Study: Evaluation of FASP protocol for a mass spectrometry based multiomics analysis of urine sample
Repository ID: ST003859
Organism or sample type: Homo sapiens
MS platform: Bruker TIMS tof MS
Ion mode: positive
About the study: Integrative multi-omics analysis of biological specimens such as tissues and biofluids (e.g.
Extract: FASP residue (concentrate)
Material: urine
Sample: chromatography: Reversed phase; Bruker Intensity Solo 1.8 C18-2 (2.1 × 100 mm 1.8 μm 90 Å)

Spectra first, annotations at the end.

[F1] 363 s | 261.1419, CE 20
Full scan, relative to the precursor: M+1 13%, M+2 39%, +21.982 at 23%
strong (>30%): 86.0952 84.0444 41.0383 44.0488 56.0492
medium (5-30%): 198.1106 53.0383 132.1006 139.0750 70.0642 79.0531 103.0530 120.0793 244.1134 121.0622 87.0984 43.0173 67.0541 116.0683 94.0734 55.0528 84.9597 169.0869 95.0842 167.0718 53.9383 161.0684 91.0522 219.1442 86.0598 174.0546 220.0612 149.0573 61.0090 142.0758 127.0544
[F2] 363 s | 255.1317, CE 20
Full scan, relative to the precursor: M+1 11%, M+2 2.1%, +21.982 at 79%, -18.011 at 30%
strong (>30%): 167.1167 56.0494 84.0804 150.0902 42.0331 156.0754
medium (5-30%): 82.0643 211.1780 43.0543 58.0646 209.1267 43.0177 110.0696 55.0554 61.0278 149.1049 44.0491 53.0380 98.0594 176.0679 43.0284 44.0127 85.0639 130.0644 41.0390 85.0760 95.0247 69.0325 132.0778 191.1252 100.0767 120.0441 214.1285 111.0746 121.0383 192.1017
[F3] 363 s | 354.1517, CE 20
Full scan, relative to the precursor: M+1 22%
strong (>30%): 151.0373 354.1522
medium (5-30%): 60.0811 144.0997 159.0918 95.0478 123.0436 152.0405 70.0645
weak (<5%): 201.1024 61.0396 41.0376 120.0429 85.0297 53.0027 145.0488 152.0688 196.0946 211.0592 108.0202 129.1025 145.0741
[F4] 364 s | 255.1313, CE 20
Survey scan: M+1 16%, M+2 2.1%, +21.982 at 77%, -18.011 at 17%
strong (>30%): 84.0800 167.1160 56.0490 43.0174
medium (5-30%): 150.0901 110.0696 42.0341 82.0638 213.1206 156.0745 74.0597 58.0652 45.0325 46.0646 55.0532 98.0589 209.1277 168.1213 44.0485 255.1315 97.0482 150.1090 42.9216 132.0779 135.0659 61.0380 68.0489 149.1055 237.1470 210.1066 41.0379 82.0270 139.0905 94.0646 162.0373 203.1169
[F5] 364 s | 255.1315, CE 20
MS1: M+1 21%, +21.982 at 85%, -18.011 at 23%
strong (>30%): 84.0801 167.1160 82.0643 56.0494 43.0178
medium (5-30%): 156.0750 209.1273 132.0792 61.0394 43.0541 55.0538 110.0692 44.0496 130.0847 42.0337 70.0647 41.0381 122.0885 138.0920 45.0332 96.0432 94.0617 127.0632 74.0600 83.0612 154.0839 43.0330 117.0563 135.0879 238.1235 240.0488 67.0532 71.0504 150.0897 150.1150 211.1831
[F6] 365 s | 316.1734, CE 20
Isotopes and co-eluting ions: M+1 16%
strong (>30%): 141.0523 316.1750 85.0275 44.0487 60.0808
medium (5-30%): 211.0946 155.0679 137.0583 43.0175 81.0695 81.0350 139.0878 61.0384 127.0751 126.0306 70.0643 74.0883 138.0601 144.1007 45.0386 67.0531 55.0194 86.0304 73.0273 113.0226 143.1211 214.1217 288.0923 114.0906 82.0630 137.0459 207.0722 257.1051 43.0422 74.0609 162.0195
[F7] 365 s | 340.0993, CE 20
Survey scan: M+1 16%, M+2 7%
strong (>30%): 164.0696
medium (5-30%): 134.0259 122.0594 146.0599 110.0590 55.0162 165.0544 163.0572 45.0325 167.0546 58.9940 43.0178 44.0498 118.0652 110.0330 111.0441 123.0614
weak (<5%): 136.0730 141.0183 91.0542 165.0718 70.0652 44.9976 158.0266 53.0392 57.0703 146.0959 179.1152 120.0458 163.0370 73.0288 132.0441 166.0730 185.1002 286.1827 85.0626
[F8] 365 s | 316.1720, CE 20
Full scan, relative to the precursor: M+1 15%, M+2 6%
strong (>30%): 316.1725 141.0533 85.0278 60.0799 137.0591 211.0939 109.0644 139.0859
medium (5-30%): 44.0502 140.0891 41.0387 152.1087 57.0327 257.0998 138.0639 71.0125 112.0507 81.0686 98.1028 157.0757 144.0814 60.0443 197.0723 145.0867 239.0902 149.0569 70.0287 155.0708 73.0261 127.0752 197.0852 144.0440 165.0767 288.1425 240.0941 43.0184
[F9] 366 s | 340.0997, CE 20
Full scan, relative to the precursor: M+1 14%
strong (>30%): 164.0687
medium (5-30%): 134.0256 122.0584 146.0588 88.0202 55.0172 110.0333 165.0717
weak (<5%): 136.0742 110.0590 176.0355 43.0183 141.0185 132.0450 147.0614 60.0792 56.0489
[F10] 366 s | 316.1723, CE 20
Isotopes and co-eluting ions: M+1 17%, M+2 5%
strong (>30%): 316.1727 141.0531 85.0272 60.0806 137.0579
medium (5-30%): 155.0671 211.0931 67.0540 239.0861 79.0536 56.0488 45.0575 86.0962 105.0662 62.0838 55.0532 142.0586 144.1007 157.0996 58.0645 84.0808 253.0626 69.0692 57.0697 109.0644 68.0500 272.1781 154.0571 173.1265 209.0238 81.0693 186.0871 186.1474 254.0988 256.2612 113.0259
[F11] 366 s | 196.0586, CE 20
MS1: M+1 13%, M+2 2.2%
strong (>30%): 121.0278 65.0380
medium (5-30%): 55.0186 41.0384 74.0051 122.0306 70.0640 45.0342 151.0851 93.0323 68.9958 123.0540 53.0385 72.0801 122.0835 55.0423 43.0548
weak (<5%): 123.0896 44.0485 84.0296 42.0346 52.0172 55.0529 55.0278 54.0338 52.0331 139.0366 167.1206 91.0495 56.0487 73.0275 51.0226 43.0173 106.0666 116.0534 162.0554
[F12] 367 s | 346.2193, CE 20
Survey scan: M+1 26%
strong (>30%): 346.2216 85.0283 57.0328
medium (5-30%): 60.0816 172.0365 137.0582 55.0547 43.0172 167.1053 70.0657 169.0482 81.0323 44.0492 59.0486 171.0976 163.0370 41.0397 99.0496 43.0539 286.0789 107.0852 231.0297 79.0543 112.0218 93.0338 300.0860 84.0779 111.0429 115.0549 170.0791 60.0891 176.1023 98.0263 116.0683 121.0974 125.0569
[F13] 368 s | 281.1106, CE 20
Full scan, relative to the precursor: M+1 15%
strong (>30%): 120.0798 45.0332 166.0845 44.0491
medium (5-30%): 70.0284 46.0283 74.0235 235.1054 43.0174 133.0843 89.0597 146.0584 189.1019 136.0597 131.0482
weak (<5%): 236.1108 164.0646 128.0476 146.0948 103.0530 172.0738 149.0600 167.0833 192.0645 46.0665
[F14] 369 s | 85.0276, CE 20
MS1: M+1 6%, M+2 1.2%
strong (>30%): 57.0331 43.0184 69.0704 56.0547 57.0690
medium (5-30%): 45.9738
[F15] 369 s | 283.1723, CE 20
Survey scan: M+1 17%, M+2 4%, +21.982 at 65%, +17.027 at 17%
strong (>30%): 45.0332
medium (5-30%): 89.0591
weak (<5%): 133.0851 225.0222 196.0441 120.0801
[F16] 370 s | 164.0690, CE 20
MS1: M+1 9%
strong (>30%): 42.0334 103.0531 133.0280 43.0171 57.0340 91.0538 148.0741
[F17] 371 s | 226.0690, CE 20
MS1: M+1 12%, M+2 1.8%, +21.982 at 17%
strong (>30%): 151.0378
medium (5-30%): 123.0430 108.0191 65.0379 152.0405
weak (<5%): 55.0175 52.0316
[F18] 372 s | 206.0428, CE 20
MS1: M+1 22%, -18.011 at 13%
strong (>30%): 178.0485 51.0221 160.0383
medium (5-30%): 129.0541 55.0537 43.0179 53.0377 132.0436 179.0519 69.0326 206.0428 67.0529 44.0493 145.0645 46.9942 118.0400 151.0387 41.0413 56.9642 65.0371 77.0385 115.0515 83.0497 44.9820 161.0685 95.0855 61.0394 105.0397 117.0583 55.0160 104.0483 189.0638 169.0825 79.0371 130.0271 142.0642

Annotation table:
F1 (261.1419): Ion C11H21N2O5+, likely [M+H]+ of C11H20N2O5; structure open. Estimated probability 0.97.
Possible structures for C11H20N2O5 [M+H]+ (probability): gamma-Glutamylleucine, CC(C)CC(NC(=O)CCC(N)C(=O)O)C(=O)O, p=0.08; gamma-Glu-Ile, CCC(C)C(NC(=O)CCC(N)C(=O)O)C(=O)O, p=0.07; not listed, p=0.85
Peaks: 41.0383 C3H5+; 43.0173 C2H3O+; 44.0488 C2H6N+; 53.0383 C4H5+; 55.0528 C4H7+; 56.0492 C3H6N+; 67.0541 C5H7+ (C6H14N2O5 lost); 70.0642 C4H8N+ (C7H13NO5 lost); 79.0531 C6H7+ (C5H14N2O5 lost); 84.0444 C4H6NO+ (C7H15NO4 lost); 86.0598 C4H8NO+ (C7H13NO4 lost); 86.0952 C5H12N+ (C6H9NO5 lost); 95.0842 C7H11+ (C4H10N2O5 lost); 103.0530 C8H7+ (C3H14N2O5 lost); 120.0793 C8H10N+ (C3H11NO5 lost); 132.1006 C6H14NO2+ (C5H7NO3 lost); 139.0750 C8H11O2+ (C3H10N2O3 lost); 198.1106 C10H16NO3+ (CH5NO2 lost)
F2 (255.1317): Tentative composition C12H19N2O4+.
Peaks: 41.0390 C3H5+; 42.0331 C2H4N+; 43.0177 C2H3O+; 43.0543 C3H7+; 44.0127 CH2NO+; 44.0491 C2H6N+; 53.0380 C4H5+; 56.0494 C3H6N+ (C9H13NO4 lost); 58.0646 C3H8N+ (C9H11NO4 lost); 61.0278 C2H5O2+ (C10H14N2O2 lost); 69.0325 C4H5O+ (C8H14N2O3 lost); 82.0643 C5H8N+ (C7H11NO4 lost); 84.0804 C5H10N+ (C7H9NO4 lost); 85.0639 C5H9O+ (C7H10N2O3 lost); 85.0760 C4H9N2+ (C8H10O4 lost); 98.0594 C5H8NO+ (C7H11NO3 lost); 120.0441 C7H6NO+ (C5H13NO3 lost); 121.0383 C6H5N2O+ (C6H14O3 lost); 130.0644 C9H8N+ (C3H11NO4 lost); 150.0902 C9H12NO+ (C3H7NO3 lost); 167.1167 C9H15N2O+ (C3H4O3 lost); 209.1267 C11H17N2O2+ (CH2O2 lost)
F3 (354.1517): Composition C17H24NO7+; not identified further. Estimated probability 0.96.
Peaks: 41.0376 C3H5+; 60.0811 C3H10N+; 70.0645 C4H8N+; 95.0478 C6H7O+; 120.0429 C7H6NO+; 123.0436 C7H7O2+; 151.0373 C8H7O3+; 354.1522 C17H24NO7+ (precursor)
F4 (255.1313): Composition C12H19N2O4+; not identified further. Estimated probability 0.98.
Peaks: 41.0379 C3H5+; 42.0341 C2H4N+; 43.0174 C2H3O+; 44.0485 C2H6N+; 45.0325 C2H5O+; 46.0646 C2H8N+; 55.0532 C4H7+; 56.0490 C3H6N+ (C9H13NO4 lost); 58.0652 C3H8N+ (C9H11NO4 lost); 68.0489 C4H6N+ (C8H13NO4 lost); 74.0597 C3H8NO+ (C9H11NO3 lost); 82.0638 C5H8N+ (C7H11NO4 lost); 84.0800 C5H10N+ (C7H9NO4 lost); 94.0646 C6H8N+ (C6H11NO4 lost); 98.0589 C5H8NO+ (C7H11NO3 lost); 135.0659 C8H9NO+•; 149.1055 C9H13N2+ (C3H6O4 lost); 150.0901 C9H12NO+ (C3H7NO3 lost); 167.1160 C9H15N2O+ (C3H4O3 lost); 209.1277 C11H17N2O2+ (CH2O2 lost); 255.1315 C12H19N2O4+ (precursor)
F5 (255.1315): Composition C12H19N2O4+; not identified further.
Peaks: 41.0381 C3H5+; 42.0337 C2H4N+; 43.0178 C2H3O+; 43.0541 C3H7+; 44.0496 C2H6N+; 45.0332 C2H5O+; 55.0538 C4H7+; 56.0494 C3H6N+ (C9H13NO4 lost); 67.0532 C5H7+ (C7H12N2O4 lost); 70.0647 C4H8N+ (C8H11NO4 lost); 74.0600 C3H8NO+ (C9H11NO3 lost); 82.0643 C5H8N+ (C7H11NO4 lost); 84.0801 C5H10N+ (C7H9NO4 lost); 96.0432 C5H6NO+ (C7H13NO3 lost); 130.0847 C6H12NO2+ (C6H7NO2 lost); 132.0792 C9H10N+ (C3H9NO4 lost); 150.0897 C9H12NO+ (C3H7NO3 lost); 167.1160 C9H15N2O+ (C3H4O3 lost); 209.1273 C11H17N2O2+ (CH2O2 lost)
F6 (316.1734): Lipid: CAR 8:2;O2 (C15H25NO6, [M+H]+).
Peaks: 43.0175 C2H3O+; 44.0487 C2H6N+; 60.0808 C3H10N+; 67.0531 C5H7+; 70.0643 C4H8N+; 73.0273 C3H5O2+; 81.0695 C6H9+; 85.0275 C4H5O2+; 113.0226 C5H5O3+; 114.0906 C6H12NO+; 126.0306 C6H6O3+•; 127.0751 C7H11O2+ (C8H15NO4 lost); 137.0459 C7H7NO2+•; 137.0583 C8H9O2+ (C7H17NO4 lost); 144.1007 C7H14NO2+ (C8H12O4 lost); 211.0946 C11H15O4+ (C4H11NO2 lost); 214.1217 C14H16NO+ (CH10O5 lost); 316.1750 C15H26NO6+ (precursor)
F7 (340.0993): Ion C15H18NO8+, likely [M+H]+ of C15H17NO8; structure open. Estimated probability 0.93.
Possible structures for C15H17NO8 [M+H]+ (probability): O=C1CCc2cc(OC3OC(C(=O)O)C(O)C(O)C3O)ccc2N1, p=0.18; C=CC(=O)Nc1ccc(OC2OC(C(=O)O)C(O)C(O)C2O)cc1, p=0.06; O=C1CCc2ccc(OC3OC(C(=O)O)C(O)C(O)C3O)cc2N1 (in silico), p=0.03; not listed, p=0.73
Peaks: 43.0178 C2H3O+; 44.0498 C2H6N+; 44.9976 CHO2+; 45.0325 C2H5O+; 57.0703 C4H9+; 70.0652 C4H8N+; 91.0542 C7H7+; 110.0590 C6H8NO+; 111.0441 C6H7O2+; 118.0652 C8H8N+; 122.0594 C7H8NO+; 146.0599 C9H8NO+ (C6H10O7 lost); 146.0959 C10H12N+ (C5H6O8 lost); 164.0696 C9H10NO2+ (C6H8O6 lost); 167.0546 C5H11O6+ (C10H7NO2 lost)
F8 (316.1720): [M+H]+ of CAR 8:2;O2, C15H25NO6 (rule-based lipid annotation).
Peaks: 41.0387 C3H5+; 43.0184 C2H3O+; 57.0327 C3H5O+; 60.0443 C2H6NO+; 60.0799 C3H10N+; 70.0287 C3H4NO+; 71.0125 C3H3O2+; 81.0686 C6H9+; 85.0278 C4H5O2+; 109.0644 C7H9O+; 127.0752 C7H11O2+ (C8H15NO4 lost); 137.0591 C8H9O2+ (C7H17NO4 lost); 141.0533 C7H9O3+ (C8H17NO3 lost); 144.0440 C9H6NO+ (C6H20O5 lost); 145.0867 C10H11N+•; 155.0708 C11H9N+•; 165.0767 C9H11NO2+•; 239.0902 C12H15O5+ (C3H11NO lost); 257.0998 C12H17O6+ (C3H9N lost); 288.1425 C13H22NO6+ (C2H4 lost); 316.1725 C15H26NO6+ (precursor)
F9 (340.0997): Ion C15H18NO8+, likely [M+H]+ of C15H17NO8; structure open.
Possible structures for C15H17NO8 [M+H]+ (probability): O=C1CCc2cc(OC3OC(C(=O)O)C(O)C(O)C3O)ccc2N1, p=0.18; C=CC(=O)Nc1ccc(OC2OC(C(=O)O)C(O)C(O)C2O)cc1, p=0.06; O=C1CCc2ccc(OC3OC(C(=O)O)C(O)C(O)C3O)cc2N1 (in silico), p=0.03; not listed, p=0.73
Peaks: 55.0172 C3H3O+; 122.0584 C7H8NO+; 136.0742 C8H10NO+; 146.0588 C9H8NO+ (C6H10O7 lost); 164.0687 C9H10NO2+ (C6H8O6 lost)
F10 (316.1723): Fragments are those of a acylcarnitine. Mass fits CAR 8:2;O2, C15H25NO6, as [M+H]+.
Peaks: 55.0532 C4H7+; 56.0488 C3H6N+; 57.0697 C4H9+; 58.0645 C3H8N+; 60.0806 C3H10N+; 67.0540 C5H7+; 68.0500 C4H6N+; 69.0692 C5H9+; 79.0536 C6H7+; 81.0693 C6H9+; 84.0808 C5H10N+; 85.0272 C4H5O2+; 86.0962 C5H12N+; 109.0644 C7H9O+; 137.0579 C8H9O2+ (C7H17NO4 lost); 141.0531 C7H9O3+ (C8H17NO3 lost); 144.1007 C7H14NO2+ (C8H12O4 lost); 157.0996 C12H13+ (C3H13NO6 lost); 186.1474 C10H20NO2+ (C5H6O4 lost); 316.1727 C15H26NO6+ (precursor)
F11 (196.0586): Composition C9H10NO4+; not identified further.
Peaks: 41.0384 C3H5+ (C6H5NO4 lost); 43.0548 C3H7+ (C6H3NO4 lost); 44.0485 C2H6N+ (C7H4O4 lost); 45.0342 C2H5O+ (C7H5NO3 lost); 52.0172 C3H2N+ (C6H8O4 lost); 53.0385 C4H5+ (C5H5NO4 lost); 55.0529 C4H7+ (C5H3NO4 lost); 65.0380 C5H5+ (C4H5NO4 lost); 68.9958 C3HO2+ (C6H9NO2 lost); 93.0323 C6H5O+ (C3H5NO3 lost); 121.0278 C7H5O2+ (C2H5NO2 lost)
F12 (346.2193): Level 3: CAR 10:1;O2 | C17H31NO6 | [M+H]+.
Peaks: 43.0172 C2H3O+; 43.0539 C3H7+; 44.0492 C2H6N+; 55.0547 C4H7+; 57.0328 C3H5O+; 59.0486 C3H7O+; 79.0543 C6H7+; 81.0323 C5H5O+; 85.0283 C4H5O2+; 107.0852 C8H11+; 111.0429 C6H7O2+; 137.0582 C8H9O2+; 163.0370 C9H7O3+ (C8H25NO3 lost); 167.1053 C10H15O2+ (C7H17NO4 lost); 169.0482 C8H9O4+ (C9H23NO2 lost); 170.0791 C8H12NO3+ (C9H20O3 lost); 346.2216 C17H32NO6+ (precursor)
F13 (281.1106): Ion C13H17N2O5+, likely [M+H]+ of C13H16N2O5; structure open.
Possible structures for C13H16N2O5 [M+H]+ (probability): beta-aspartyl-phenylalanine, NC(CC(=O)NC(Cc1ccccc1)C(=O)O)C(=O)O, p=0.45; not listed, p=0.55
Peaks: 43.0174 C2H3O+; 44.0491 C2H6N+; 45.0332 C2H5O+; 46.0283 CH4NO+; 70.0284 C3H4NO+; 74.0235 C2H4NO2+; 89.0597 C4H9O2+ (C9H8N2O3 lost); 120.0798 C8H10N+ (C5H7NO5 lost); 128.0476 C9H6N+ (C4H11NO5 lost); 131.0482 C9H7O+ (C4H10N2O4 lost); 133.0843 C6H13O3+ (C7H4N2O2 lost); 136.0597 C4H10NO4+ (C9H7NO lost); 146.0584 C9H8NO+ (C4H9NO4 lost); 146.0948 C10H12N+ (C3H5NO5 lost); 166.0845 C9H12NO2+ (C4H5NO3 lost); 235.1054 C12H15N2O3+ (CH2O2 lost)
F14 (85.0276): Composition C4H5O2+; not identified further. Estimated probability 0.93.
Peaks: 43.0184 C2H3O+ (C2H2O lost); 57.0331 C3H5O+ (CO lost)
F15 (283.1723): Hexaethylene glycol, OCCOCCOCCOCCOCCOCCO; C12H26O7, [M+H]+. No standard was run.
Possible structures for C12H26O7 [M+H]+ (probability): Hexaethylene glycol, OCCOCCOCCOCCOCCOCCO, p=0.92; not listed, p=0.08
Peaks: 45.0332 C2H5O+; 89.0591 C4H9O2+ (*CCOCCO); 133.0851 C6H13O3+ (*CCOCCOCCO)
F16 (164.0690): Composition C9H10NO2+; not identified further. Possibly formed in the source. Estimated probability 0.99.
Peaks: 42.0334 C2H4N+ (C7H6O2 lost); 43.0171 C2H3O+ (C7H7NO lost); 57.0340 C3H5O+ (C6H5NO lost); 91.0538 C7H7+ (C2H3NO2 lost); 103.0531 C8H7+ (CH3NO2 lost); 133.0280 C8H5O2+ (CH5N lost)
F17 (226.0690): Composition C10H12NO5+; not identified further. Likely class: Carboxylic acids and derivatives.
Peaks: 55.0175 C3H3O+ (C7H9NO4 lost); 65.0379 C5H5+ (C5H7NO5 lost); 123.0430 C7H7O2+ (C3H5NO3 lost); 151.0378 C8H7O3+ (C2H5NO2 lost)
F18 (206.0428): Ion C10H8NO4+, likely [M+H]+ of C10H7NO4; structure open.
Possible structures for C10H7NO4 [M+H]+ (probability): xanthurenic acid, O=C(O)c1cc(O)c2cccc(O)c2n1, p=0.45; 6-hydroxykynurenic acid, O=C(O)c1cc(=O)c2cc(O)ccc2[nH]1, p=0.05; not listed, p=0.50
Peaks: 43.0179 C2H3O+ (C8H5NO3 lost); 51.0221 C4H3+ (C6H5NO4 lost); 53.0377 C4H5+ (C6H3NO4 lost); 69.0326 C4H5O+ (C6H3NO3 lost); 77.0385 C6H5+ (C4H3NO4 lost); 104.0483 C7H6N+ (C3H2O4 lost); 132.0436 C8H6NO+ (C2H2O3 lost); 151.0387 C8H7O3+ (C2HNO lost); 160.0383 C9H6NO2+ (CH2O2 lost); 178.0485 C9H8NO3+ (CO lost); 206.0428 C10H8NO4+ (precursor)
